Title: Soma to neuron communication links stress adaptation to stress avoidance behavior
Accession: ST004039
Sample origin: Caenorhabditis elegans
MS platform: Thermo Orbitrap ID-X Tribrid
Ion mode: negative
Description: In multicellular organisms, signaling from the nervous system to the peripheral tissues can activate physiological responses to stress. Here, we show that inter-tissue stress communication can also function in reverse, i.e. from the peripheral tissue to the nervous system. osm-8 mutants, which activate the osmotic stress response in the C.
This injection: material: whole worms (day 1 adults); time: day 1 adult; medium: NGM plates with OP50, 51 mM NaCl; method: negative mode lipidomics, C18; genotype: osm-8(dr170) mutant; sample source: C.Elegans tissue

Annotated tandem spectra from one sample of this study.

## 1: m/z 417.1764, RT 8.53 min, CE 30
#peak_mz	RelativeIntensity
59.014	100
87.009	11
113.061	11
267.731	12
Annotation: Fragment formulas: 113.061 C6H9O2-, 59.014 C2H3O2-. Ion formula C19H29O10-; adduct and structure open. Confidence 0.98.

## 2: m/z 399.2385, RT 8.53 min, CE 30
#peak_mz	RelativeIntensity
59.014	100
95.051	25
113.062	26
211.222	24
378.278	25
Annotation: Main product ions: 95.051 C6H7O-, 59.014 C2H3O2-. Ion formula C21H35O7-; adduct and structure open. Confidence 0.97.

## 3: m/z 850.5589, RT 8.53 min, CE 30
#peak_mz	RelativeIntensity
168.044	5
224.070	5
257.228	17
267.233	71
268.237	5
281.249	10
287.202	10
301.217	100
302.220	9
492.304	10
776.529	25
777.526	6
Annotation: Fragments: 301.217 C20H29O2-, 287.202 C19H27O2-, 281.249 C18H33O2-, 267.233 C17H31O2-, 257.228 C19H29-, 168.044 C4H11NO4P-. C47H81NO10P-; most likely C45H78NO8P as [M+CH3COO]-. No structure assigned. Likely class: Glycerophospholipids. Confidence 0.97.

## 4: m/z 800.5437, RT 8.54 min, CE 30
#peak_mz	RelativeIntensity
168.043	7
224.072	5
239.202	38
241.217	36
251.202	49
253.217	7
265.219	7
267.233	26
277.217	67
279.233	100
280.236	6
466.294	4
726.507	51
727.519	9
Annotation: phosphatidylcholine; PC 33:3; C41H76NO8P; [M+CH3COO]-. Only the total of carbons and double bonds is known.

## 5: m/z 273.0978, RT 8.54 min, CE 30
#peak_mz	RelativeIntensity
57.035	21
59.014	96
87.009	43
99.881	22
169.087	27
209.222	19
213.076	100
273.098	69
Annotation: Main product ions: 213.076 C10H13O5-, 59.014 C2H3O2-. Ion formula C12H17O7-; adduct and structure open. Confidence 0.99.

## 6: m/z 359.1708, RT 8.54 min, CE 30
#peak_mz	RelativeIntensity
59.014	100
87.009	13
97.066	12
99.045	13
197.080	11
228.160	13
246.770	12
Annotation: Fragments: 99.045 C5H7O2-, 97.066 C6H9O-, 87.009 C3H3O3-, 59.014 C2H3O2-. Ion formula C17H27O8-; adduct and structure open. Confidence 0.97.

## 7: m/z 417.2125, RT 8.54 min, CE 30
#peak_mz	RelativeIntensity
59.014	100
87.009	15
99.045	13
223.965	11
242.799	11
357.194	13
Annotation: Main product ions: 99.045 C5H7O2-, 87.009 C3H3O3-, 59.014 C2H3O2-. Ion formula C20H33O9-; adduct and structure open. Confidence 0.98.

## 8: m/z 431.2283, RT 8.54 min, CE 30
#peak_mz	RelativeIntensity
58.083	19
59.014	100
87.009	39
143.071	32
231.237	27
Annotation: Fragment formulas: 87.009 C3H3O3-, 59.014 C2H3O2-. Tentative composition C21H35O9-. Confidence 0.64.

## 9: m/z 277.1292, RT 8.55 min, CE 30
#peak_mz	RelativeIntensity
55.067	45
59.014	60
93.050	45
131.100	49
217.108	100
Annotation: Main product ions: 217.108 C10H17O5-, 59.014 C2H3O2-. Ion formula C12H21O7-; adduct and structure open. Confidence 0.92.

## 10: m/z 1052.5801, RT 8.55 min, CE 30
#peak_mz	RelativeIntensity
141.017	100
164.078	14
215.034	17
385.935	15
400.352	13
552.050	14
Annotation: No confident match or formula.

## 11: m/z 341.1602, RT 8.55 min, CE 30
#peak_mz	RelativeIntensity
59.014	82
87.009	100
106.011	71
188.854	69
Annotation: Peaks explained: 87.009 C3H3O3-, 59.014 C2H3O2-. Ion formula C17H25O7-; adduct and structure open. Confidence 0.92.

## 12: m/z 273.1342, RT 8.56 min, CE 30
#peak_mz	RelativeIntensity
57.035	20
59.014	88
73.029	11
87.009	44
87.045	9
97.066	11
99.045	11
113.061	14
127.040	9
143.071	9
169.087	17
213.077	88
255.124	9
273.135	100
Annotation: Ion formula C13H21O6-; adduct and structure open. Confidence 1.00.

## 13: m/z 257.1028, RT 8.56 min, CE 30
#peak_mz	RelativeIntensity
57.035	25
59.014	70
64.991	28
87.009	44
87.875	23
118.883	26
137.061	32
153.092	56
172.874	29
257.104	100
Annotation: Peaks explained: 153.092 C9H13O2-, 137.061 C8H9O2-, 87.009 C3H3O3-, 59.014 C2H3O2-, 57.035 C3H5O-. Ion formula C12H17O6-; adduct and structure open. Confidence 0.99.

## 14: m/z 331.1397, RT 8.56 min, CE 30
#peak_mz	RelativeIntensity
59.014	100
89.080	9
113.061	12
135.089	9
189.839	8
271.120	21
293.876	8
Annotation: Fragments: 271.120 C13H19O6-, 113.061 C6H9O2-, 59.014 C2H3O2-. Ion formula C15H23O8-; adduct and structure open. Confidence 0.99.

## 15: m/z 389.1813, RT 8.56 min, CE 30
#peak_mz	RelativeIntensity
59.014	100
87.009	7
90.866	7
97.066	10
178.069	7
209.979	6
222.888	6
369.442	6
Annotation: Assigned ions: 97.066 C6H9O-, 87.009 C3H3O3-, 59.014 C2H3O2-. Ion formula C18H29O9-; adduct and structure open. Confidence 0.98.

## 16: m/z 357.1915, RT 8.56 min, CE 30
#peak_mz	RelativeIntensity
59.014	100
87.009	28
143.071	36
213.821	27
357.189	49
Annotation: Fragment formulas: 143.071 C7H11O3-, 59.014 C2H3O2-. Ion formula C18H29O7-; adduct and structure open. Confidence 0.95.

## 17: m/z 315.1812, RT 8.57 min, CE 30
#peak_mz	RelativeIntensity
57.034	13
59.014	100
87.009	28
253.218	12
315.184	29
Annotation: Main product ions: 87.009 C3H3O3-, 59.014 C2H3O2-. Ion formula C16H27O6-; adduct and structure open. Confidence 0.99.

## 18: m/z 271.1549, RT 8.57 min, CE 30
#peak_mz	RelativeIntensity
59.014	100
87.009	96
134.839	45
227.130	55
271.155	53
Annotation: Ion formula C14H23O5-; adduct and structure open. Confidence 0.93.
Ranked candidates: dipentyl 2,3-dihydroxybutanedioate, CCCCCOC(=O)C(O)C(O)C(=O)OCCCCC as [M-H-H2O]-, p=9%; 2-(5-ethylnon-2-enoyloxy)-2-hydroxypropanoic acid, CCCCC(CC)CC=CC(=O)OC(C)(O)C(=O)O as [M-H]-, p=3%; other, p=88%

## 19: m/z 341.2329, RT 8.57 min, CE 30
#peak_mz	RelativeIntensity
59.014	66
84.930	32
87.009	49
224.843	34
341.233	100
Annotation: Fragment formulas: 87.009 C3H3O3-, 59.014 C2H3O2-. Ion formula C19H33O5-; adduct and structure open. Confidence 0.98.

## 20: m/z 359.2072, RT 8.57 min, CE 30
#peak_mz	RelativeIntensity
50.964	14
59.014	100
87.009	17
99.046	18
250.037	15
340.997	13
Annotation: Assigned ions: 99.046 C5H7O2-, 87.009 C3H3O3-, 59.014 C2H3O2-. Ion formula C18H31O7-; adduct and structure open. Confidence 0.96.

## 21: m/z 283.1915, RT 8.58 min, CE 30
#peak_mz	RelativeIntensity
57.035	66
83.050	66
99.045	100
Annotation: Ion formula C16H27O4-; adduct and structure open. Confidence 0.99.

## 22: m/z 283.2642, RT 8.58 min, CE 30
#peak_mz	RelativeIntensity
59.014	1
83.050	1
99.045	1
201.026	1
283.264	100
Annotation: Peaks explained: 99.045 C5H7O2-, 83.050 C5H7O-, 59.014 C2H3O2-. Ion formula C18H35O2-; adduct and structure open. Confidence 0.91.
Ranked candidates for C18H36O2 [M-H]-: 7-methyl-2-(3-methylhexyl)decanoic acid, CCCC(C)CCCCC(CCC(C)CCC)C(=O)O, p=4%; 2,14-dimethyl-hexadecanoic acid, CCC(C)CCCCCCCCCCCC(C)C(=O)O, p=4%; other, p=92%

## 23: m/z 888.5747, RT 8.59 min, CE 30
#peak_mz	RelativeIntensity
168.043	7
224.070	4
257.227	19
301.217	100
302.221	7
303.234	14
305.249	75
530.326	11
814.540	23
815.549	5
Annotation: Main product ions: 814.540 C47H77NO8P-, 305.249 C20H33O2-, 301.217 C20H29O2-, 257.227 C19H29-. phosphatidylcholine; PC 20:3_20:5; C48H80NO8P; [M+CH3COO]-.

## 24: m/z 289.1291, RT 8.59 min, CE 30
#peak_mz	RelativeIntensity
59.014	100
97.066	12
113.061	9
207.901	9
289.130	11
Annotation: Fragments: 113.061 C6H9O2-, 97.066 C6H9O-, 59.014 C2H3O2-. Ion formula C13H21O7-; adduct and structure open. Confidence 0.99.

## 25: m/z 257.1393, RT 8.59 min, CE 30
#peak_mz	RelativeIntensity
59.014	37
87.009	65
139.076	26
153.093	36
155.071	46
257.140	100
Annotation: Fragment formulas: 155.071 C8H11O3-, 87.009 C3H3O3-. Ion formula C13H21O5-; adduct and structure open. Confidence 0.96.
Ranked candidates for C13H22O5 [M-H]-: 3,7-dihydroxy-4,8-dimethyl-5-oxoundec-10-enoic acid, C=CCC(C)C(O)CC(=O)C(C)C(O)CC(=O)O, p=18%; other, p=82%

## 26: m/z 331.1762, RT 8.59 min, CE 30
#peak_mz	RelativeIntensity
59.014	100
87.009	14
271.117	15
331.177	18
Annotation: Fragments: 87.009 C3H3O3-, 59.014 C2H3O2-. Ion formula C16H27O7-; adduct and structure open. Confidence 0.98.

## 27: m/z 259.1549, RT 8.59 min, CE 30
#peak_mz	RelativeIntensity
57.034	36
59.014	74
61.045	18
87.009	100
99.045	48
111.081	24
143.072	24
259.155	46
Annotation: Main product ions: 87.009 C3H3O3-, 59.014 C2H3O2-. Ion formula C13H23O5-; adduct and structure open. Confidence 1.00.

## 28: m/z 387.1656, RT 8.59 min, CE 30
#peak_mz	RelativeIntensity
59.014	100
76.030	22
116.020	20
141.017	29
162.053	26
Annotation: Ion formula C18H27O9-; adduct and structure open. Confidence 0.94.

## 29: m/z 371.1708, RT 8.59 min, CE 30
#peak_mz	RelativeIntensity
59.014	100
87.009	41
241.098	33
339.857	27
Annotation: Assigned ions: 87.009 C3H3O3-, 59.014 C2H3O2-. Ion formula C18H27O8-; adduct and structure open. Confidence 0.91.

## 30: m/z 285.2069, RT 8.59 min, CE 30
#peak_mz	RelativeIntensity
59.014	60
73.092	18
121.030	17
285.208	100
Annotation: Assigned ions: 121.030 C7H5O2-, 59.014 C2H3O2-. Ion formula C16H29O4-; adduct and structure open. Confidence 0.97.
